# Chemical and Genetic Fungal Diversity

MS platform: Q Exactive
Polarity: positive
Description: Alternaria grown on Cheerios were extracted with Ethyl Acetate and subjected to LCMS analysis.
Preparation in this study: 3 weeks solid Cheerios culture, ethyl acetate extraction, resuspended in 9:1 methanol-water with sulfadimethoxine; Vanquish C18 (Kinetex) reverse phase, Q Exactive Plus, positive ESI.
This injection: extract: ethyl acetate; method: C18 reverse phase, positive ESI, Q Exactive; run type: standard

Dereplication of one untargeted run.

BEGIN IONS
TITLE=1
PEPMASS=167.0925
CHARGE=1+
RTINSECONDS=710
83.060 47 C4H7N2+
109.076 41 C6H9N2+
124.087 142 C6H10N3+
125.082 999 C5H9N4+
150.102 72
167.092 188 precursor
END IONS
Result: Likely formula C7H10N4O ([M+H]+, ion C7H11N4O+). Likely class: Organonitrogen compounds.
Structure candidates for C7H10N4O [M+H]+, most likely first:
CC(=O)Nc1nc(C)nc(C)n1 (in silico) (6%)
CC(=O)Nc1nnc(C)c(C)n1 (in silico) (5%)
N-[6-(methylamino)pyrimidin-4-yl]acetamide, CNc1cc(NC(C)=O)ncn1 (4%)
none of these (85%)

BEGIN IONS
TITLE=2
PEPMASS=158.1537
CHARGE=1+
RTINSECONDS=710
57.070 63 C4H9+
66.034 68
67.029 70
77.013 64
86.096 115 C5H12N+
87.055 200
90.977 115
99.044 68
100.112 68 C6H14N+
102.091 211 C5H12NO+
112.112 233 C7H14N+
116.107 218 C6H14NO+
118.040 81
158.154 999 precursor
END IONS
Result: Likely formula C9H19NO ([M+H]+, ion C9H20NO+).

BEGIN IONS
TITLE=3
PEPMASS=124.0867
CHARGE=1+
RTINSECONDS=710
54.034 18 C3H4N+
56.050 19 C3H6N+
68.049 12 C4H6N+
81.045 114 C4H5N2+
82.052 65
82.065 11 C5H8N+
83.060 179 C4H7N2+
95.060 9 C5H7N2+
96.068 20
97.076 18 C5H9N2+
107.060 30 C6H7N2+
124.087 999 precursor
END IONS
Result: Ion formula C6H10N3+; adduct and structure open.
